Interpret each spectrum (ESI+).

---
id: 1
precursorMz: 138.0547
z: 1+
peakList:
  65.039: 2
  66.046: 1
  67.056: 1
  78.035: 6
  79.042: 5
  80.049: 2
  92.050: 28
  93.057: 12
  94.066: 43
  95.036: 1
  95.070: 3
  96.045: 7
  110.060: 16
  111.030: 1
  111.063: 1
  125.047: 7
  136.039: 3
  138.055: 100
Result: The ion is C7H8NO2+. Class: Pyridines and derivatives. Retention 14 s.
Peak formulas, by exact mass: 138.055 C7H8NO2+ precursor | 125.047 C6H7NO2+• | 110.060 C6H8NO+ (CO lost) | 96.045 C5H6NO+ (C2H2O lost) | 94.066 C6H8N+ (CO2 lost) | 93.057 C6H7N+• | 92.050 C6H6N+ (CH2O2 lost) | 79.042 C5H5N+• | 78.035 C5H4N+ (C2H4O2 lost) | 65.039 C5H5+ (C2H3NO2 lost)

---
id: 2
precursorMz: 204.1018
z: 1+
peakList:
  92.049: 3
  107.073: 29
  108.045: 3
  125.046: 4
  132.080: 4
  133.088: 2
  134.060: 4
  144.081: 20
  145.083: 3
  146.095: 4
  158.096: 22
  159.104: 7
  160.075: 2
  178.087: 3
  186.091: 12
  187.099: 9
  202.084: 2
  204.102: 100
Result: The ion is C12H14NO2+. Retention 23 s.
Possible structures for C12H13NO2 [M+H]+ (probability): 11% Cc1ccc(Cc2ccc(CO)o2)cn1 (in silico) | 89% none of these
Peak formulas, by exact mass: 204.102 C12H14NO2+ precursor | 187.099 C12H13NO+• | 186.091 C12H12NO+ (H2O lost) | 178.087 C10H12NO2+ (C2H2 lost) | 160.075 C10H10NO+ (C2H4O lost) | 159.104 C11H13N+• | 158.096 C11H12N+ (CH2O2 lost) | 144.081 C10H10N+ (C2H4O2 lost) | 134.060 C8H8NO+ (C4H6O lost) | 132.080 C9H10N+ (C3H4O2 lost) | 125.046 C6H7NO2+• | 108.045 C6H6NO+ (C6H8O lost) | 107.073 C7H9N+• | 92.049 C6H6N+

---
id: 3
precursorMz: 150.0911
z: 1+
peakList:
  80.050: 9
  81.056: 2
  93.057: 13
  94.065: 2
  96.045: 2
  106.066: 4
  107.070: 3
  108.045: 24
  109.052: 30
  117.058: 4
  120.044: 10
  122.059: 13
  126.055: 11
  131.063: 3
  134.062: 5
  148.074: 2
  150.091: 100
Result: The ion is C9H12NO+. Retention 25 s.
Peak formulas, by exact mass: 150.091 C9H12NO+ precursor | 120.044 C7H6NO+ (C2H6 lost) | 109.052 C6H7NO+• | 108.045 C6H6NO+ (C3H6 lost) | 96.045 C5H6NO+ (C4H6 lost) | 94.065 C6H8N+ (C3H4O lost) | 93.057 C6H7N+• | 80.050 C5H6N+ (C4H6O lost)

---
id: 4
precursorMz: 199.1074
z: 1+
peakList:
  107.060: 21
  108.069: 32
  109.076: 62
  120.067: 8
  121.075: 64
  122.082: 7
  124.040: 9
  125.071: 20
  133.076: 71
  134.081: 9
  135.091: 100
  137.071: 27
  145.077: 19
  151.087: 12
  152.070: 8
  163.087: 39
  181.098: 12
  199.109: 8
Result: Ion C9H15N2O3+, likely [M+H]+ of C9H14N2O3; structure open. Class: Diazines. Retention 31 s.
Possible structures for C9H14N2O3 [M+H]+ (probability): 36% 2-Methyl-3-(2',3',4'-trihydroxybutyl)pyrazine, Cc1nccnc1CC(O)C(O)CO | 17% 4-(6-methylpyrazin-2-yl)butane-1,2,3-triol, Cc1cncc(CC(O)C(O)CO)n1 | 47% none of these
Peak formulas, by exact mass: 199.109 C9H15N2O3+ precursor | 181.098 C9H13N2O2+ (H2O lost) | 163.087 C9H11N2O+ (2 H2O lost) | 152.070 C8H10NO2+ (CH5NO lost) | 151.087 C8H11N2O+ (CH4O2 lost) | 137.071 C7H9N2O+ (C2H6O2 lost) | 135.091 C8H11N2+ (CH2O2 + H2O lost) | 133.076 C8H9N2+ (CH6O3 lost) | 125.071 C6H9N2O+ (C3H6O2 lost) | 124.040 C6H6NO2+ (C3H9NO lost) | 122.082 C4H12NO3+ (C5H3N lost) | 121.075 C7H9N2+ (C2H6O3 lost) | 109.076 C6H9N2+ (C3H6O3 lost) | 108.069 C6H8N2+• | 107.060 C6H7N2+ (C3H8O3 lost)

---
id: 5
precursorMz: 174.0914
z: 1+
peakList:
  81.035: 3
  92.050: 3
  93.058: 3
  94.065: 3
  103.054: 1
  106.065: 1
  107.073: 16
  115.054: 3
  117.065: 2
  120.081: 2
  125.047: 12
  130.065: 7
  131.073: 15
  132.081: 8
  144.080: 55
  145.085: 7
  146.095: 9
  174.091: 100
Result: The ion is C11H12NO+. Retention 37 s.
Possible structures (probability): 6% C[n+]1cccc(Cc2ccco2)c1 as [M]+ (in silico) | 4% 5-(furan-2-ylmethyl)-2-methylpyridine, Cc1ccc(Cc2ccco2)cn1 as [M+H]+ | 90% none of these
Peak formulas, by exact mass: 174.091 C11H12NO+ precursor | 146.095 C10H12N+ (CO lost) | 144.080 C10H10N+ (CH2O lost) | 132.081 C9H10N+ (C2H2O lost) | 131.073 C9H9N+• | 130.065 C9H8N+ (C2H4O lost) | 115.054 C9H7+ (C2H5NO lost) | 107.073 C7H9N+• | 94.065 C6H8N+ (C5H4O lost)

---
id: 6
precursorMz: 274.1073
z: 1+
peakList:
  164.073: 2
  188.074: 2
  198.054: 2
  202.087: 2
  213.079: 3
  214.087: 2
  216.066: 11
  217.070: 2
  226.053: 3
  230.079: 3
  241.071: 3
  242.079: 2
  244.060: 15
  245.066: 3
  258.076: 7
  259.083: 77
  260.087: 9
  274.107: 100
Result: Ion C15H16NO4+, likely [M+H]+ of C15H15NO4; structure open. Retention 38 s.
Peak formulas, by exact mass: 259.083 C14H13NO4+• | 258.076 C14H12NO4+ (CH4 lost) | 244.060 C13H10NO4+ (C2H6 lost) | 216.066 C12H10NO3+ (C3H6O lost)

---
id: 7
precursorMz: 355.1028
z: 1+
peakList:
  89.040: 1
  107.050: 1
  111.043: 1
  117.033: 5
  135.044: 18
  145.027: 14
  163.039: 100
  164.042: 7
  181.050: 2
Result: Neutral formula C16H18O9 ([M+H]+); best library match Chlorogenic Acid, SMILES O=C(C=Cc1ccc(O)c(O)c1)OC1CC(O)(C(=O)O)CC(O)C1O. The isomer Cryptochlorogenic acid (O=C(C=Cc1ccc(O)c(O)c1)OC1C(O)CC(O)(C(=O)O)CC1O) fits about as well. (Organooxygen compounds). Retention 39 s.
Peak formulas, by exact mass: 163.039 C9H7O3+ | 135.044 C8H7O2+ | 117.033 C8H5O+

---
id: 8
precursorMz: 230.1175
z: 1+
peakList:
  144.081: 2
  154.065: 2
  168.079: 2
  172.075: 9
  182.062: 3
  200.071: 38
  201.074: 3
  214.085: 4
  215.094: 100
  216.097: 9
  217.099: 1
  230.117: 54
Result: Ion C14H16NO2+, likely [M+H]+ of C14H15NO2; structure open. Retention 42 s.
Peak formulas, by exact mass: 230.117 C14H16NO2+ precursor | 215.094 C13H13NO2+• | 200.071 C12H10NO2+ (C2H6 lost) | 172.075 C11H10NO+ (C3H6O lost)

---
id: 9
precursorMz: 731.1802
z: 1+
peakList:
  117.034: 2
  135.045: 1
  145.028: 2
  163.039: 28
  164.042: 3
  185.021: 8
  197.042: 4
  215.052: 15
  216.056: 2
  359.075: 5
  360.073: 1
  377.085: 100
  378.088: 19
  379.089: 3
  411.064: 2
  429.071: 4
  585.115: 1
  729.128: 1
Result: The ion is C32H36NaO18+. Class: Organooxygen compounds. Retention 54 s.
Peak formulas, by exact mass: 429.071 C10H21O18+ | 377.085 C16H18NaO9+ | 359.075 C18H15O8+ | 215.052 C7H12NaO6+ | 197.042 C7H10NaO5+ | 185.021 C9H6NaO3+ | 163.039 C9H7O3+

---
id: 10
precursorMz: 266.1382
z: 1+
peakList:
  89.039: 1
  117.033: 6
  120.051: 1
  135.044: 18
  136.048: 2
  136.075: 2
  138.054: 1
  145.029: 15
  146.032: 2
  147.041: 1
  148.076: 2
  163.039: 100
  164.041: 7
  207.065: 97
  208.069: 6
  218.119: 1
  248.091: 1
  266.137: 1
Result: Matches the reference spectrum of Caffeoylcholine. Formula C14H20NO4, ion [M]+, structure C[N+](C)(C)CCOC(=O)C=Cc1ccc(O)c(O)c1. Retention 62 s.
Peak formulas, by exact mass: 266.137 C14H20NO4+ precursor | 207.065 C11H11O4+ (piece *CCOC(=O)C=Cc1ccc(O)c(O)c1) | 163.039 C9H7O3+ caffeoyl acylium | 145.029 C9H5O2+ | 135.044 C8H7O2+ (piece *C=Cc1ccc(O)c(O)c1) | 117.033 C8H5O+

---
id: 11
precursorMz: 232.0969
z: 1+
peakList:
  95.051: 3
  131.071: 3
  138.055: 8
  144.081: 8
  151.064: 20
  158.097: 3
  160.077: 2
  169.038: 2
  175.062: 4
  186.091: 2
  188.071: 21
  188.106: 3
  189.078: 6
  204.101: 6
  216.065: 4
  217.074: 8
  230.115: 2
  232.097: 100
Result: The ion is C13H14NO3+. Retention 89 s.
Peak formulas, by exact mass: 232.097 C13H14NO3+ precursor | 217.074 C12H11NO3+• | 216.065 C12H10NO3+ (CH4 lost) | 204.101 C12H14NO2+ (CO lost) | 188.071 C11H10NO2+ (C2H4O lost) | 186.091 C12H12NO+ (CH2O2 lost) | 175.062 C10H9NO2+• | 158.097 C11H12N+ (C2H2O3 lost) | 144.081 C10H10N+ (C3H4O3 lost) | 138.055 C7H8NO2+ (C6H6O lost)

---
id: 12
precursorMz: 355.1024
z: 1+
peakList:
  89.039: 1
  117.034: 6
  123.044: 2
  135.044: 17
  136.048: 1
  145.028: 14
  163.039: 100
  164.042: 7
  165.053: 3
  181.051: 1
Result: Level 2: Chlorogenic Acid | C16H18O9 | [M+H]+ | OC(=O)C1(O)CC(O)C(O)C(OC(=O)C=Cc2ccc(O)c(O)c2)C1 Alternative with the same formula: Cryptochlorogenic acid (O=C(C=Cc1ccc(O)c(O)c1)OC1C(O)CC(O)(C(=O)O)CC1O). (Organic oxygen compounds > Organooxygen compounds). Retention 91 s.
Peak formulas, by exact mass: 163.039 C9H7O3+ | 145.028 C9H5O2+ | 135.044 C8H7O2+ | 117.034 C8H5O+ | 89.039 C7H5+

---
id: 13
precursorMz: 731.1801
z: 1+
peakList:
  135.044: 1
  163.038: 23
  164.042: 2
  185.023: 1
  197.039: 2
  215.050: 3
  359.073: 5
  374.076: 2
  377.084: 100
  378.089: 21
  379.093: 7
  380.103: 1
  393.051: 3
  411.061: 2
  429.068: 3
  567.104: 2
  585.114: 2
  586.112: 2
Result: The ion is C32H36NaO18+. Class: Organooxygen compounds. Retention 94 s.
Peak formulas, by exact mass: 377.084 C16H18NaO9+ | 359.073 C16H16NaO8+ | 163.038 C9H7O3+

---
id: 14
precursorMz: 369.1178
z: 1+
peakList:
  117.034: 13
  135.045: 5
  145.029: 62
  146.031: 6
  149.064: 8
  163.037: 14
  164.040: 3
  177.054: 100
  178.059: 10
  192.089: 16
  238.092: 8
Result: C17H20O9, seen as [M+H]+. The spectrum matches 4-Feruloylquinic acid, COc1cc(C=CC(=O)OC2C(O)CC(O)(C(=O)O)CC2O)ccc1O (MSI level 2). Alternative with the same formula: 3-O-Feruloylquinic acid (COc1cc(C=CC(=O)OC2CC(O)(C(=O)O)CC(O)C2O)ccc1O). Class: Organic oxygen compounds / Organooxygen compounds. Retention 106 s.
Peak formulas, by exact mass: 177.054 C10H9O3+ | 145.029 C9H5O2+ | 117.034 C8H5O+

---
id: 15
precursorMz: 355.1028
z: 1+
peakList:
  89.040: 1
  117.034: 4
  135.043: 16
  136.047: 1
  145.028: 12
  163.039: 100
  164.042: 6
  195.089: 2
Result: Neutral formula C16H18O9 ([M+H]+); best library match Chlorogenic Acid, SMILES O=C(C=Cc1ccc(O)c(O)c1)OC1CC(O)(C(=O)O)CC(O)C1O. Could also be Cryptochlorogenic acid (O=C(C=Cc1ccc(O)c(O)c1)OC1C(O)CC(O)(C(=O)O)CC1O). Compound class: Organic oxygen compounds > Organooxygen compounds. Retention 122 s.
Peak formulas, by exact mass: 163.039 C9H7O3+ | 145.028 C9H5O2+ | 135.043 C8H7O2+

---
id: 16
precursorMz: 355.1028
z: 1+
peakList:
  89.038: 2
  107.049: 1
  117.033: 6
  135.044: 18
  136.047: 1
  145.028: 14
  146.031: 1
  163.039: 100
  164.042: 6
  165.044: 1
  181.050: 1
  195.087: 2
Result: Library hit: Chlorogenic Acid; C16H18O9; [M+H]+; O=C(C=Cc1ccc(O)c(O)c1)OC1CC(O)(C(=O)O)CC(O)C1O. Ambiguous: Cryptochlorogenic acid (O=C(C=Cc1ccc(O)c(O)c1)OC1C(O)CC(O)(C(=O)O)CC1O) fits too. Class: Organic oxygen compounds > Organooxygen compounds. Retention 124 s.
Peak formulas, by exact mass: 163.039 C9H7O3+ | 145.028 C9H5O2+ | 135.044 C8H7O2+ | 117.033 C8H5O+ | 107.049 C7H7O+ | 89.038 C7H5+

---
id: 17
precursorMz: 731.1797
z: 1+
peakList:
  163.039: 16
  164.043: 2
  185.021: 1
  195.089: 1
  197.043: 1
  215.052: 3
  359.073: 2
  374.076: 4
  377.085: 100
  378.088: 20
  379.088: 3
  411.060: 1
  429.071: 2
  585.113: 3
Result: The ion is C32H36NaO18+. Class: Organooxygen compounds. Retention 126 s.
Peak formulas, by exact mass: 377.085 C16H18NaO9+ | 163.039 C9H7O3+

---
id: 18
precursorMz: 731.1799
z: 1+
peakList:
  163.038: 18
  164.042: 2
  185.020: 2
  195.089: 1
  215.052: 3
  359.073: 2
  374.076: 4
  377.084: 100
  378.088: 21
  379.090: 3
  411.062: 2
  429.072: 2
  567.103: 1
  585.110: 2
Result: The ion is C32H36NaO18+. Class: Organooxygen compounds. Retention 127 s.
Peak formulas, by exact mass: 377.084 C16H18NaO9+ | 163.038 C9H7O3+

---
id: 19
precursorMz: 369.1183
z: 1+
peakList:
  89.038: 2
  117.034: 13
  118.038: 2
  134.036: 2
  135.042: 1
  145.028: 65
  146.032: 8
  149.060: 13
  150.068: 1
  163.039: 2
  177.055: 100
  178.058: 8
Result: 3-O-Feruloylquinic acid, COc1cc(C=CC(=O)OC2CC(O)(C(=O)O)CC(O)C2O)ccc1O or a close isomer (C17H20O9, [M+H]+). Class: Organooxygen compounds. Retention 138 s.
Possible structures for C17H20O9 [M+H]+ (probability): 34% 3-O-Feruloylquinic acid, COc1cc(C=CC(=O)OC2CC(O)(C(=O)O)CC(O)C2O)ccc1O | 8% COc1ccc(C=CC(=O)OC2CC(O)(C(=O)O)CC(O)C2O)cc1O | 4% 4-Feruloylquinic acid, COc1cc(C=CC(=O)OC2C(O)CC(O)(C(=O)O)CC2O)ccc1O | 54% none of these
Peak formulas, by exact mass: 177.055 C10H9O3+ | 149.060 C9H9O2+ | 145.028 C9H5O2+ | 117.034 C8H5O+

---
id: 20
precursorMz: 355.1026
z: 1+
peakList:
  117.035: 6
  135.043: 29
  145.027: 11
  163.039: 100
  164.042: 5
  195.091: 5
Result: [M+H]+, C16H18O9, O=C(C=Cc1ccc(O)c(O)c1)OC1CC(O)(C(=O)O)CC(O)C1O, Chlorogenic Acid [level 2] Alternative with the same formula: Cryptochlorogenic acid (O=C(C=Cc1ccc(O)c(O)c1)OC1C(O)CC(O)(C(=O)O)CC1O). Belongs to Organic oxygen compounds / Organooxygen compounds. Retention 157 s.
Peak formulas, by exact mass: 163.039 C9H7O3+ | 135.043 C8H7O2+

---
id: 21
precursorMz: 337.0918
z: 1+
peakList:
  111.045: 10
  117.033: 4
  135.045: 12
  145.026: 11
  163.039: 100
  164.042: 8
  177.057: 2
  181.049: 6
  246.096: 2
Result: Ion C16H17O8+, likely [M+H]+ of C16H16O8; structure open. Class: Cinnamic acids and derivatives. Retention 161 s.
Possible structures for C16H16O8 [M+H]+ (probability): 14% Dactylifric acid, O=C(C=Cc1ccc(O)c(O)c1)OC1C=C(C(=O)O)CC(O)C1O | 9% 3-Caffeoylquinic acid lactone, O=C(C=Cc1ccc(O)c(O)c1)OC1CC2(O)CC(OC2=O)C1O | 7% 4-o-caffeoylshikimic acid, O=C(C=Cc1ccc(O)c(O)c1)OC1C(O)C=C(C(=O)O)CC1O | 5% O=C(C=Cc1ccc(O)c(O)c1)OC12CC(O)C(O)C(C1)OC2=O | 65% none of these
Peak formulas, by exact mass: 181.049 C9H9O4+ | 163.039 C9H7O3+ | 135.045 C8H7O2+ | 111.045 C6H7O2+

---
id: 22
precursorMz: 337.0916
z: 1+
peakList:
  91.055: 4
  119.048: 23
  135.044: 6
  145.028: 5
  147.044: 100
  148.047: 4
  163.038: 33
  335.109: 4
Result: Tentative composition C16H17O8+. Another ion of the same compound would help confirm this. Retention 172 s.
Peak formulas, by exact mass: 163.038 C9H7O3+ | 147.044 C9H7O2+ | 145.028 C9H5O2+ | 135.044 C8H7O2+ | 119.048 C8H7O+

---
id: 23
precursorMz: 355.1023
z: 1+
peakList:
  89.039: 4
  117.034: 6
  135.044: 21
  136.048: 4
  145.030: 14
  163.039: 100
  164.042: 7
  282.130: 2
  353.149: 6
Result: Putatively Chlorogenic Acid (C16H18O9, [M+H]+): O=C(C=Cc1ccc(O)c(O)c1)OC1CC(O)(C(=O)O)CC(O)C1O Alternative with the same formula: Cryptochlorogenic acid (O=C(C=Cc1ccc(O)c(O)c1)OC1C(O)CC(O)(C(=O)O)CC1O). (Organic oxygen compounds > Organooxygen compounds). Retention 187 s.
Peak formulas, by exact mass: 163.039 C9H7O3+ | 135.044 C8H7O2+ | 117.034 C8H5O+ | 89.039 C7H5+

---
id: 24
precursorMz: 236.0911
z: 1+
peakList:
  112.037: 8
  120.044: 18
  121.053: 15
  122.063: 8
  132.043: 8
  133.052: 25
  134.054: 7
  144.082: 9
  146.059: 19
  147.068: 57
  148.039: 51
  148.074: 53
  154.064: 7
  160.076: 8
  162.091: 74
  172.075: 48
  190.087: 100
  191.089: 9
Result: Ion C12H14NO4+, likely [M+H]+ of C12H13NO4; structure open. Retention 196 s.
Peak formulas, by exact mass: 190.087 C11H12NO2+ (CH2O2 lost) | 172.075 C11H10NO+ (CH2O2 + H2O lost) | 162.091 C10H12NO+ (C2H2O3 lost) | 160.076 C10H10NO+ (C2H4O3 lost) | 148.039 C8H6NO2+ (C4H8O2 lost) | 147.068 C9H9NO+• | 144.082 C10H10N+ (C2H4O4 lost) | 133.052 C8H7NO+• | 121.053 C7H7NO+• | 120.044 C7H6NO+

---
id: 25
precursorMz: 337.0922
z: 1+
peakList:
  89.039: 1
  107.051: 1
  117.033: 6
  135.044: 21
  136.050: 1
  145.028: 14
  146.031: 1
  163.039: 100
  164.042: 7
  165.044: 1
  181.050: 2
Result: Ion C16H17O8+, likely [M+H]+ of C16H16O8; structure open. Class: Cinnamic acids and derivatives. Retention 198 s.
Possible structures for C16H16O8 [M+H]+ (probability): 14% Dactylifric acid, O=C(C=Cc1ccc(O)c(O)c1)OC1C=C(C(=O)O)CC(O)C1O | 9% 3-Caffeoylquinic acid lactone, O=C(C=Cc1ccc(O)c(O)c1)OC1CC2(O)CC(OC2=O)C1O | 7% 4-o-caffeoylshikimic acid, O=C(C=Cc1ccc(O)c(O)c1)OC1C(O)C=C(C(=O)O)CC1O | 5% O=C(C=Cc1ccc(O)c(O)c1)OC12CC(O)C(O)C(C1)OC2=O | 65% none of these
Peak formulas, by exact mass: 163.039 C9H7O3+ | 145.028 C9H5O2+ | 135.044 C8H7O2+ | 117.033 C8H5O+

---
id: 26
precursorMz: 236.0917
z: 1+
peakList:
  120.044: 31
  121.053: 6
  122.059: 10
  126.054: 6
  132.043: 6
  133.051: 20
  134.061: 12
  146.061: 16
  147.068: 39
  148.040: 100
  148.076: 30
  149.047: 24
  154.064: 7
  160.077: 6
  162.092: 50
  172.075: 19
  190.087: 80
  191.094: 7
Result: Ion C12H14NO4+, likely [M+H]+ of C12H13NO4; structure open. Retention 198 s.
Peak formulas, by exact mass: 190.087 C11H12NO2+ (CH2O2 lost) | 172.075 C11H10NO+ (CH2O2 + H2O lost) | 162.092 C10H12NO+ (C2H2O3 lost) | 154.064 C11H8N+ (CH6O4 lost) | 149.047 C8H7NO2+• | 148.076 C9H10NO+ (C3H4O3 lost) | 148.040 C8H6NO2+ (C4H8O2 lost) | 147.068 C9H9NO+• | 132.043 C8H6NO+ | 120.044 C7H6NO+

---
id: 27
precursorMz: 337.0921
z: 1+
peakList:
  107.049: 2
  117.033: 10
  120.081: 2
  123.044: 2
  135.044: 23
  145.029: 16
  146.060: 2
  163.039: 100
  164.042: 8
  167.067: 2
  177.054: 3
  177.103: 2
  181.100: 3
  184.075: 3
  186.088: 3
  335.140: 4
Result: The ion is C16H17O8+. Class: Cinnamic acids and derivatives. Retention 199 s.
Peak formulas, by exact mass: 163.039 C9H7O3+ | 145.029 C9H5O2+ | 135.044 C8H7O2+ | 117.033 C8H5O+

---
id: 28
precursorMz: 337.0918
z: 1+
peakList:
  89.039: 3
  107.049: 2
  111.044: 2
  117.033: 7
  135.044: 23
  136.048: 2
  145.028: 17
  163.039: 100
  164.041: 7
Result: Ion C16H17O8+, likely [M+H]+ of C16H16O8; structure open. Class: Cinnamic acids and derivatives. Retention 209 s.
Possible structures for C16H16O8 [M+H]+ (probability): 14% Dactylifric acid, O=C(C=Cc1ccc(O)c(O)c1)OC1C=C(C(=O)O)CC(O)C1O | 9% 3-Caffeoylquinic acid lactone, O=C(C=Cc1ccc(O)c(O)c1)OC1CC2(O)CC(OC2=O)C1O | 7% 4-o-caffeoylshikimic acid, O=C(C=Cc1ccc(O)c(O)c1)OC1C(O)C=C(C(=O)O)CC1O | 5% O=C(C=Cc1ccc(O)c(O)c1)OC12CC(O)C(O)C(C1)OC2=O | 65% none of these
Peak formulas, by exact mass: 163.039 C9H7O3+ | 145.028 C9H5O2+ | 135.044 C8H7O2+ | 117.033 C8H5O+

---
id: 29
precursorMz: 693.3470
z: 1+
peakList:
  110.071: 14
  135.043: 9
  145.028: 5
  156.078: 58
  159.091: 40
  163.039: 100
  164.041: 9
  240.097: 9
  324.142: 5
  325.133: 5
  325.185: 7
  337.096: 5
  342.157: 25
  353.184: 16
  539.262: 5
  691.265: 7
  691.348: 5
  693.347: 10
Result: Ion C33H45N10O7+, likely [M+H]+ of C33H44N10O7; structure open. Class: Polypeptides. Retention 222 s.
Peak formulas, by exact mass: 693.347 C33H45N10O7+ precursor | 539.262 C27H35N6O6+ | 353.184 C17H21N8O+ | 342.157 C17H20N5O3+ | 325.185 C11H21N10O2+ | 240.097 C10H14N3O4+ | 163.039 C9H7O3+ | 159.091 C10H11N2+ | 145.028 C9H5O2+ | 110.071 C5H8N3+

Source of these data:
Source given for the study: food metagenome
Mass spectrometer: maXis
Study design: A reference collection of about 3500 food and beverage samples from the Global FoodOmics Project, analysed by untargeted LC-MS/MS to support a food-specific spectral search tool. The runs are not arranged as a controlled experiment with comparison groups.
Extract: ethanol
Method: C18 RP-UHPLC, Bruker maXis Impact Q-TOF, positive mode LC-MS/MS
Material: food and beverage
Title: Global Foodomics dataset 3500
Repository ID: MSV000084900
